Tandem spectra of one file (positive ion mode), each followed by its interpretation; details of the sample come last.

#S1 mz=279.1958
ion 57.034: 64 (C3H5O+), ion 69.070: 190 (C5H9+), ion 79.054: 50 (C6H7+), ion 81.070: 322 (C6H9+), ion 85.065: 274 (C5H9O+), ion 87.044: 52 (C4H7O2+), ion 93.070: 183 (C7H9+), ion 95.085: 159 (C7H11+), ion 105.070: 53 (C8H9+), ion 107.086: 300 (C8H11+), ion 109.065: 70 (C7H9O+), ion 109.101: 138 (C8H13+), ion 111.081: 433 (C7H11O+), ion 119.086: 140 (C9H11+), ion 121.065: 40 (C8H9O+), ion 121.101: 130, ion 123.080: 182, ion 125.096: 999, ion 131.086: 48 (C10H11+), ion 133.101: 136, ion 135.081: 48 (C9H11O+), ion 135.117: 44 (C10H15+), ion 145.101: 64 (C11H13+), ion 149.024: 195, ion 149.096: 362 (C10H13O+), ion 151.112: 371 (C10H15O+), ion 159.117: 108 (C12H15+), ion 163.111: 46 (C11H15O+), ion 169.123: 204 (C10H17O2+), ion 179.107: 69 (C11H15O2+), ion 243.174: 59 (C17H23O+ loss of 2 H2O), ion 261.184: 214 (C17H25O2+ loss of H2O), ion 279.194: 51 (C17H27O3+ (precursor)).
-> The ion is C17H27O3+. Observed at 7.1 min.

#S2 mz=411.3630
ion 57.070: 69 (C4H9+), ion 67.055: 16 (C5H7+), ion 69.070: 52 (C5H9+), ion 71.086: 59 (C5H11+), ion 81.070: 266 (C6H9+), ion 83.086: 62 (C6H11+), ion 85.101: 23 (C6H13+), ion 87.044: 22, ion 93.070: 23 (C7H9+), ion 95.086: 137 (C7H11+), ion 97.101: 64 (C7H13+), ion 107.049: 25 (C7H7O+), ion 107.086: 53 (C8H11+), ion 109.101: 71 (C8H13+), ion 111.117: 27 (C8H15+), ion 121.065: 295 (C8H9O+), ion 121.101: 25, ion 122.068: 12, ion 123.117: 51 (C9H15+), ion 135.118: 22 (C10H15+), ion 137.133: 42 (C10H17+), ion 147.081: 26 (C10H11O+), ion 149.133: 22 (C11H17+), ion 157.102: 45 (C12H13+), ion 161.096: 27 (C11H13O+), ion 163.148: 16 (C12H19+), ion 175.113: 20 (C12H15O+), ion 411.363: 999 (C29H47O+ (precursor)).
-> The ion is C29H47O+. Observed at 7.1 min.
Candidates for C29H46O [M+H]+, with the chance of each: stigmast-1,4-dien-3-one, CCC(CCC(C)C1CCC2C3CCC4=CC(=O)C=CC4(C)C3CCC12C)C(C)C: 0.40 | 5DFB5B8A-B23B-476A-A16D-E3081D5A7195, CCC(CCC(C)C1CCC2C3CCC4=CC=CC(=O)C4(C)C3CCC12C)C(C)C: 0.04 | not listed: 0.56

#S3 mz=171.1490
ion 55.055: 30 (C4H7+), ion 72.045: 428 (C3H6NO+ loss of C6H13N), ion 83.086: 134 (C6H11+ loss of C3H8N2O), ion 89.071: 734 (C3H9N2O+ loss of C6H10), ion 171.149: 999 (C9H19N2O+ (precursor)).
-> Likely formula C9H18N2O ([M+H]+, ion C9H19N2O+). Observed at 7.1 min.
Candidates for C9H18N2O [M+H]+, with the chance of each: 3-Cyclohexyl-1,1-dimethylurea, CN(C)C(=O)NC1CCCCC1: 0.28 | not listed: 0.72

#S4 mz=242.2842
ion 57.070: 310 (C4H9+), ion 71.086: 260 (C5H11+), ion 85.101: 164 (C6H13+), ion 161.082: 12, ion 178.959: 53, ion 220.120: 12, ion 242.285: 999 (C16H36N+ (precursor)).
-> The ion is C16H36N+. Observed at 7.2 min.

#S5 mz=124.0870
ion 54.034: 21 (C3H4N+ loss of C3H6N2), ion 56.050: 30 (C3H6N+ loss of C3H4N2), ion 68.050: 8 (C4H6N+ loss of C2H4N2), ion 81.045: 129 (C4H5N2+ loss of C2H5N), ion 82.053: 136, ion 83.061: 135 (C4H7N2+ loss of C2H3N), ion 84.045: 9, ion 95.061: 10 (C5H7N2+ loss of CH3N), ion 96.068: 14, ion 97.076: 9 (C5H9N2+ loss of HCN), ion 107.061: 27 (C6H7N2+ loss of NH3), ion 124.087: 999 (C6H10N3+ (precursor)).
-> The ion is C6H10N3+. Observed at 7.2 min.

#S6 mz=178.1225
ion 58.066: 198 (C3H8N+), ion 88.022: 23, ion 91.054: 114 (C7H7+ loss of C4H9NO), ion 95.061: 36, ion 119.049: 454 (C8H7O+ loss of C3H9N), ion 136.088: 26, ion 137.082: 97, ion 178.123: 999 (C11H16NO+ (precursor)).
-> The ion is C11H16NO+. Observed at 7.2 min.
Candidates for C11H16NO [M]+, with the chance of each: trimethyl(phenacyl)azanium, C[N+](C)(C)CC(=O)c1ccccc1: 0.45 | (4-formylphenyl)methyl-trimethylazanium, C[N+](C)(C)Cc1ccc(C=O)cc1: 0.07 | trimethyl-(2-oxo-1-phenylethyl)azanium, C[N+](C)(C)C(C=O)c1ccccc1: 0.04 | not listed: 0.44

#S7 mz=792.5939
ion 55.055: 42 (C4H7+), ion 57.070: 114 (C4H9+), ion 59.050: 180 (C3H7O+), ion 71.086: 94 (C5H11+), ion 81.070: 246 (C6H9+), ion 83.086: 52 (C6H11+), ion 86.096: 83 (C5H12N+), ion 87.044: 63 (C4H7O2+), ion 89.060: 76, ion 93.070: 60 (C7H9+), ion 95.086: 276 (C7H11+), ion 97.101: 49 (C7H13+), ion 99.044: 97 (C5H7O2+), ion 99.080: 48 (C6H11O+), ion 103.075: 474 (C5H11O2+), ion 107.086: 78 (C8H11+), ion 109.065: 48 (C7H9O+), ion 109.101: 75 (C8H13+), ion 111.080: 60 (C7H11O+), ion 119.085: 61 (C9H11+), ion 121.101: 113, ion 125.096: 53, ion 133.101: 62, ion 135.117: 67 (C10H15+), ion 145.100: 47, ion 147.047: 48, ion 151.112: 58 (C10H15O+), ion 165.091: 72 (C10H13O2+), ion 167.106: 75 (C10H15O2+), ion 184.074: 526 (C5H15NO4P+), ion 186.077: 62, ion 268.057: 52, ion 390.955: 51, ion 482.313: 85, ion 484.870: 57, ion 792.597: 999 (C46H83NO7P+ (precursor)).
-> ether phosphatidylcholine; PC O-38:6; C46H82NO7P; [M+H]+. Observed at 7.3 min.

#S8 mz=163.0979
ion 54.034: 604 (C3H4N+), ion 81.045: 546 (C4H5N2+ loss of C4H6N2), ion 82.053: 281, ion 95.060: 142 (C5H7N2+ loss of C3H4N2), ion 105.070: 56, ion 121.064: 186 (C6H7N3+•), ion 122.071: 999 (C6H8N3+ loss of C2H3N), ion 122.096: 163, ion 123.079: 217, ion 136.087: 371 (C7H10N3+ loss of HCN), ion 140.082: 149, ion 163.098: 988 (C8H11N4+ (precursor)).
-> The ion is C8H11N4+. Observed at 7.4 min.

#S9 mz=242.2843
ion 57.070: 332 (C4H9+), ion 71.086: 253 (C5H11+), ion 85.101: 183 (C6H13+), ion 114.956: 24, ion 161.082: 21, ion 178.960: 49, ion 202.109: 33, ion 220.120: 22, ion 242.284: 999 (C16H36N+ (precursor)).
-> The ion is C16H36N+. Likely class: Organonitrogen compounds. Observed at 7.4 min.

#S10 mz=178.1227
ion 58.066: 176 (C3H8N+), ion 88.022: 22, ion 91.054: 107 (C7H7+ loss of C4H9NO), ion 95.061: 29, ion 119.049: 427 (C8H7O+ loss of C3H9N), ion 137.082: 70, ion 178.123: 999 (C11H16NO+ (precursor)).
-> The ion is C11H16NO+. Observed at 7.4 min.
Candidates for C11H16NO [M]+, with the chance of each: (3-formylphenyl)methyl-trimethylazanium, C[N+](C)(C)Cc1cccc(C=O)c1: 0.18 | (2-formylphenyl)methyl-trimethylazanium, C[N+](C)(C)Cc1ccccc1C=O: 0.18 | trimethyl(phenacyl)azanium, C[N+](C)(C)CC(=O)c1ccccc1: 0.16 | (4-formylphenyl)methyl-trimethylazanium, C[N+](C)(C)Cc1ccc(C=O)cc1: 0.04 | not listed: 0.44

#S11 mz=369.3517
ion 57.070: 107 (C4H9+), ion 67.055: 77 (C5H7+), ion 69.070: 116 (C5H9+), ion 71.086: 120 (C5H11+), ion 81.070: 289 (C6H9+), ion 83.086: 171 (C6H11+), ion 85.101: 64 (C6H13+), ion 93.070: 101 (C7H9+), ion 95.086: 352 (C7H11+), ion 97.101: 130 (C7H13+), ion 105.070: 93 (C8H9+), ion 107.086: 140 (C8H11+), ion 109.101: 345 (C8H13+), ion 111.117: 92 (C8H15+), ion 119.086: 108 (C9H11+), ion 121.101: 164, ion 123.117: 159 (C9H15+), ion 133.101: 173, ion 135.117: 369 (C10H15+), ion 147.117: 585 (C11H15+), ion 149.133: 207 (C11H17+), ion 161.133: 534 (C12H17+), ion 163.148: 70 (C12H19+), ion 175.148: 181 (C13H19+), ion 189.164: 124 (C14H21+), ion 193.195: 66 (C14H25+), ion 203.180: 98 (C15H23+), ion 215.180: 121 (C16H23+), ion 219.211: 62 (C16H27+), ion 229.196: 72 (C17H25+), ion 233.227: 77 (C17H29+), ion 243.211: 98 (C18H27+), ion 257.226: 72 (C19H29+), ion 259.242: 94 (C19H31+), ion 287.274: 74 (C21H35+ loss of C6H10), ion 369.352: 999 (C27H45+ (precursor)).
-> The ion is C27H45+. Observed at 7.5 min.

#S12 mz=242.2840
ion 57.070: 344 (C4H9+), ion 71.086: 264 (C5H11+), ion 85.101: 173 (C6H13+), ion 161.083: 32, ion 178.960: 37, ion 202.109: 29, ion 242.284: 999 (C16H36N+ (precursor)).
-> The ion is C16H36N+. Observed at 7.5 min.

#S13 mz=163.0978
ion 54.034: 544 (C3H4N+), ion 80.037: 80, ion 81.045: 506 (C4H5N2+ loss of C4H6N2), ion 82.053: 335, ion 95.060: 121 (C5H7N2+ loss of C3H4N2), ion 97.076: 110 (C5H9N2+ loss of C3H2N2), ion 98.071: 56 (C4H8N3+ loss of C4H3N), ion 105.070: 44, ion 120.056: 53 (C6H6N3+ loss of C2H5N), ion 121.064: 136 (C6H7N3+•), ion 121.076: 50 (C7H9N2+ loss of CH2N2), ion 122.071: 999 (C6H8N3+ loss of C2H3N), ion 123.079: 259, ion 136.087: 375 (C7H10N3+ loss of HCN), ion 140.082: 178, ion 163.098: 876 (C8H11N4+ (precursor)).
-> The ion is C8H11N4+. Observed at 7.5 min.

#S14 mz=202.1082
ion 93.045: 57 (C5H5N2+), ion 120.056: 154 (C6H6N3+ loss of C4H6N2), ion 161.082: 999 (C8H9N4+ loss of C2H3N), ion 179.093: 136, ion 202.109: 165 (C10H12N5+ (precursor)).
-> The ion is C10H12N5+. Observed at 7.5 min.

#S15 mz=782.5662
ion 59.050: 45 (C3H7O+), ion 81.070: 52 (C6H9+), ion 83.086: 42 (C6H11+), ion 86.097: 142 (C5H12N+), ion 87.044: 138 (C4H7O2+), ion 95.086: 62 (C7H11+), ion 97.101: 42 (C7H13+), ion 125.000: 41, ion 146.982: 209 (C2H5NaO4P+), ion 184.074: 999, ion 227.128: 50 (C12H19O4+), ion 260.992: 129.
-> The ion is C42H82NNaO8P+. Likely class: Glycerophospholipids. Observed at 7.6 min.

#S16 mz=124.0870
ion 54.034: 27 (C3H4N+ loss of C3H6N2), ion 56.050: 35 (C3H6N+ loss of C3H4N2), ion 68.050: 11 (C4H6N+ loss of C2H4N2), ion 81.045: 175 (C4H5N2+ loss of C2H5N), ion 82.053: 205, ion 83.061: 171 (C4H7N2+ loss of C2H3N), ion 95.060: 13 (C5H7N2+ loss of CH3N), ion 96.068: 20, ion 97.076: 15 (C5H9N2+ loss of HCN), ion 107.060: 26 (C6H7N2+ loss of NH3), ion 124.087: 999 (C6H10N3+ (precursor)).
-> The ion is C6H10N3+. Observed at 7.6 min.

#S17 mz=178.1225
ion 58.066: 168 (C3H8N+), ion 91.054: 116 (C7H7+ loss of C4H9NO), ion 119.049: 486 (C8H7O+ loss of C3H9N), ion 155.975: 87, ion 178.123: 999 (C11H16NO+ (precursor)).
-> The ion is C11H16NO+. Observed at 7.7 min.
Candidates for C11H16NO [M]+, with the chance of each: (3-formylphenyl)methyl-trimethylazanium, C[N+](C)(C)Cc1cccc(C=O)c1: 0.18 | (2-formylphenyl)methyl-trimethylazanium, C[N+](C)(C)Cc1ccccc1C=O: 0.18 | trimethyl(phenacyl)azanium, C[N+](C)(C)CC(=O)c1ccccc1: 0.16 | (4-formylphenyl)methyl-trimethylazanium, C[N+](C)(C)Cc1ccc(C=O)cc1: 0.04 | not listed: 0.44

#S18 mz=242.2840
ion 57.070: 351 (C4H9+), ion 71.086: 278 (C5H11+), ion 85.101: 168 (C6H13+), ion 114.956: 101, ion 131.975: 18, ion 132.967: 67, ion 159.969: 20, ion 177.980: 20, ion 178.960: 223, ion 196.970: 31, ion 201.976: 38, ion 242.284: 999 (C16H36N+ (precursor)).
-> The ion is C16H36N+. Likely class: Organonitrogen compounds. Observed at 7.7 min.

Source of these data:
Sample origin: Homo sapiens
MS platform: Q Exactive
Sample: material: nasal cavity; method: C18 positive ESI, Q Exactive; extract: ethanol-water (9:1); clinical group: healthy
Project: Amerindians UrbanizationGradient
Repository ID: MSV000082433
